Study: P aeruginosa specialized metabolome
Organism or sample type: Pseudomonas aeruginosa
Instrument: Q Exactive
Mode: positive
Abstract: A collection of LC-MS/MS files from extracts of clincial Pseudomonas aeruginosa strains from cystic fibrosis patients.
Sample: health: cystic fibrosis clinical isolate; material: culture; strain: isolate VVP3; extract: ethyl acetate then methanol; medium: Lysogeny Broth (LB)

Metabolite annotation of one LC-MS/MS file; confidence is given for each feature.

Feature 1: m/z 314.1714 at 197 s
314.1707 ... 52 <precursor>; 217.1181 ... 31 <C9H17N2O4+ loss of C5H7NO>; 203.0816 ... 1; 195.1131 ... 2; 169.0761 ... 4 <C11H9N2+>; 167.1180 ... 1;
126.0550 ... 5 <C6H8NO2+>; 116.0705 ... 2; 110.0714 ... 2; 98.0601 ... 5 <C5H8NO+>; 86.0964 ... 4; 84.0443 ... 2;
72.0809 ... 2; 70.0652 ... 100 <C4H8N+>
ID: Best ion formula, uncertain: C14H24N3O5+. (p = 0.68)

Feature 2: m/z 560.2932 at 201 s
560.2923 ... 62 <precursor>; 344.1820 ... 4; 330.2036 ... 3; 231.0974 ... 16 <C9H15N2O5+>; 217.1182 ... 79 <C9H17N2O4+>; 203.1025 ... 20 <C8H15N2O4+>;
168.0657 ... 4 <C8H10NO3+>; 140.0706 ... 12 <C7H10NO2+>; 102.0550 ... 5 <C4H8NO2+>; 101.0710 ... 5 <C4H9N2O+>; 86.0964 ... 26 <C5H12N+>; 84.0445 ... 4;
74.0600 ... 8 <C3H8NO+>; 70.0652 ... 100 <C4H8N+>
ID: Ion C24H42N5O10+, likely [M+H]+ of C24H41N5O10; structure open. Class: Polypeptides. (p = 1.00).
Ranked candidates for C24H41N5O10 [M+H]+: CCC(C)C(NC(=O)C(CCC(=O)O)NC(=O)C(N)C(C)O)C(=O)N1CCCC1C(=O)NC(C(=O)O)C(C)O (in silico), p=0.20; not listed, p=0.80

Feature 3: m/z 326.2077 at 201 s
326.2074 ... 14 <precursor>; 229.1543 ... 3; 211.1441 ... 38 <C11H19N2O2+>; 183.1493 ... 35 <C10H19N2O+>; 116.0707 ... 21 <C5H10NO2+>; 86.0964 ... 6 <C5H12N+>;
70.0652 ... 100 <C4H8N+>
ID: The ion is C16H28N3O4+. Class: Carboxylic acids and derivatives. (p = 1.00)

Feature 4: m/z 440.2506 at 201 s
440.2507 ... 13 <precursor>; 325.1880 ... 2; 228.1344 ... 1; 213.1233 ... 100 <C10H17N2O3+>; 200.1393 ... 9 <C9H18N3O2+>; 183.1128 ... 3;
155.1181 ... 5 <C8H15N2O+>; 141.1021 ... 4; 138.0914 ... 1; 116.0707 ... 16 <C5H10NO2+>; 87.0553 ... 1; 86.0964 ... 16 <C5H12N+>;
72.0809 ... 1; 70.0652 ... 69 <C4H8N+>
ID: Ion C20H34N5O6+, likely [M+H]+ of C20H33N5O6; structure open. (p = 0.99).
Ranked candidates for C20H33N5O6 [M+H]+: CCC(C)C(NC(=O)C(N)CC(N)=O)C(=O)N1CCCC1C(=O)N1CCCC1C(=O)O (in silico), p=0.15; not listed, p=0.85

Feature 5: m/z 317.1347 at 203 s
317.1339 ... 8 <precursor>; 299.1242 ... 4 <C13H19N2O6+ loss of H2O>; 170.0811 ... 6 <C8H12NO3+>; 148.0604 ... 100 <C5H10NO4+>; 142.0863 ... 53 <C7H12NO2+>; 130.0499 ... 45 <C5H8NO3+>;
114.0914 ... 3; 102.0550 ... 52 <C4H8NO2+>; 86.0964 ... 2; 84.0444 ... 63 <C4H6NO+>; 72.0808 ... 66 <C4H10N+>; 70.0651 ... 5 <C4H8N+>;
56.0497 ... 3; 55.0546 ... 4
ID: Ion C13H21N2O7+, likely [M+H]+ of C13H20N2O7; structure open. (p = 1.00).
Ranked candidates for C13H20N2O7 [M+H]+: CC(=O)C(=O)NC(C(=O)NC(CCC(=O)O)C(=O)O)C(C)C (in silico), p=0.12; not listed, p=0.88

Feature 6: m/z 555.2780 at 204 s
555.2770 ... 49 <precursor>; 327.1660 ... 52; 213.0871 ... 9 <C9H13N2O4+>; 212.1029 ... 42 <C9H14N3O3+>; 201.1235 ... 10 <C9H17N2O3+>; 196.0604 ... 16 <C9H10NO4+>;
195.0763 ... 6 <C9H11N2O3+>; 184.1082 ... 12 <C8H14N3O2+>; 171.0764 ... 5 <C7H11N2O3+>; 167.0814 ... 18 <C8H11N2O2+>; 125.0710 ... 7 <C6H9N2O+>; 116.0707 ... 8 <C5H10NO2+>;
86.0964 ... 11 <C5H12N+>; 70.0652 ... 100 <C4H8N+>
ID: Ion C24H39N6O9+, likely [M+H]+ of C24H38N6O9; structure open. Class: Polypeptides. (p = 0.99).
Ranked candidates for C24H38N6O9 [M+H]+: CCC(C)C(NC(=O)C(N)CC(=O)O)C(=O)N1CCCC1C(=O)NC(CC(N)=O)C(=O)N1CCCC1C(=O)O (in silico), p=0.19; not listed, p=0.81

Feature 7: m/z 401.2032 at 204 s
401.2023 ... 12 <precursor>; 286.1397 ... 50 <C12H20N3O5+>; 258.1460 ... 4; 241.1184 ... 7 <C11H17N2O4+>; 215.1386 ... 7 <C10H19N2O3+>; 187.0713 ... 15 <C7H11N2O4+>;
159.0764 ... 25 <C6H11N2O3+>; 116.0707 ... 36 <C5H10NO2+>; 86.0964 ... 9 <C5H12N+>; 84.0807 ... 4; 84.0443 ... 5 <C4H6NO+>; 72.0808 ... 100 <C4H10N+>;
70.0652 ... 35 <C4H8N+>; 55.0545 ... 6 <C4H7+>
ID: Ion C17H29N4O7+, likely [M+H]+ of C17H28N4O7; structure open. (p = 0.99)

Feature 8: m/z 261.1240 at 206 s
261.1231 ... 100 <precursor>; 233.1277 ... 6 <C13H17N2O2+ loss of CO>; 155.0815 ... 14 <C7H11N2O2+>; 154.0739 ... 8; 147.0435 ... 6 <C9H7O2+>; 136.0757 ... 87 <C8H10NO+ tyrosine immonium>;
132.1017 ... 9; 119.0492 ... 7 <C8H7O+>; 113.0714 ... 7 <C5H9N2O+>; 107.0491 ... 34 <C7H7O+ hydroxybenzyl>; 98.0600 ... 25 <C5H8NO+>; 91.0542 ... 6;
86.0964 ... 29; 70.0652 ... 87 <C4H8N+ pyrrolinium (proline/pyrrolidine immonium)>
ID: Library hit: cyclo(tyrosyl-prolyl); C14H16N2O3; [M+H]+; O=C1C(Cc2ccc(O)cc2)N=C(O)C2CCCN12.

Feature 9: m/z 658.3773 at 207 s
658.3763 ... 100 <precursor>; 444.2447 ... 9 <C19H34N5O7+>; 230.1134 ... 6 <C9H16N3O4+>; 215.1390 ... 30 <C10H19N2O3+>; 213.0869 ... 7 <C9H13N2O4+>; 212.1030 ... 7 <C9H14N3O3+>;
197.1283 ... 8 <C10H17N2O2+>; 185.0921 ... 5 <C8H13N2O3+>; 140.0707 ... 7 <C7H10NO2+>; 101.0710 ... 29 <C4H9N2O+>; 86.0964 ... 38 <C5H12N+>; 84.0444 ... 23 <C4H6NO+>;
74.0600 ... 10 <C3H8NO+>; 70.0652 ... 54 <C4H8N+>
ID: Ion C29H52N7O10+, likely [M+H]+ of C29H51N7O10; structure open. (p = 0.95)

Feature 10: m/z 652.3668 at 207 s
652.3666 ... 100 <precursor>; 322.1762 ... 8; 314.1708 ... 22 <C14H24N3O5+>; 276.1705 ... 10 <C15H22N3O2+>; 217.1181 ... 31 <C9H17N2O4+>; 209.0919 ... 5 <C10H13N2O3+>;
208.1081 ... 19 <C10H14N3O2+>; 207.1004 ... 5; 181.0970 ... 7 <C9H13N2O2+>; 180.1132 ... 7 <C9H14N3O+>; 86.0964 ... 18 <C5H12N+>; 84.0442 ... 5 <C4H6NO+>;
83.0603 ... 9 <C4H7N2+>; 70.0652 ... 98 <C4H8N+>
ID: The ion is C30H50N7O9+. (p = 0.94)

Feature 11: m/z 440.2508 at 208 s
440.2507 ... 35 <precursor>; 325.1867 ... 2; 213.1232 ... 100 <C10H17N2O3+>; 212.1028 ... 12 <C9H14N3O3+>; 200.1392 ... 9 <C9H18N3O2+>; 196.0607 ... 2;
183.1128 ... 3; 167.0816 ... 3; 155.1183 ... 5 <C8H15N2O+>; 141.1021 ... 4; 116.0706 ... 17 <C5H10NO2+>; 87.0555 ... 3;
86.0964 ... 22 <C5H12N+>; 70.0652 ... 93 <C4H8N+>
ID: Ion C20H34N5O6+, likely [M+H]+ of C20H33N5O6; structure open. (p = 0.99).
Ranked candidates for C20H33N5O6 [M+H]+: CCC(C)C(NC(=O)C(N)CC(N)=O)C(=O)N1CCCC1C(=O)N1CCCC1C(=O)O (in silico), p=0.15; not listed, p=0.85

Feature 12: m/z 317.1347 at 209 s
317.1341 ... 5 <precursor>; 299.1235 ... 5 <C13H19N2O6+ loss of H2O>; 170.0818 ... 6 <C8H12NO3+>; 148.0604 ... 100 <C5H10NO4+>; 142.0863 ... 60 <C7H12NO2+>; 130.0499 ... 49 <C5H8NO3+>;
114.0913 ... 4 <C6H12NO+>; 102.0550 ... 58 <C4H8NO2+>; 86.0965 ... 4 <C5H12N+>; 84.0444 ... 70 <C4H6NO+>; 72.0808 ... 72 <C4H10N+>; 70.0652 ... 14 <C4H8N+>;
56.0497 ... 3; 55.0545 ... 5 <C4H7+>
ID: Ion C13H21N2O7+, likely [M+H]+ of C13H20N2O7; structure open. (p = 1.00).
Ranked candidates for C13H20N2O7 [M+H]+: CC(=O)C(=O)NC(C(=O)NC(CCC(=O)O)C(=O)O)C(C)C (in silico), p=0.12; not listed, p=0.88
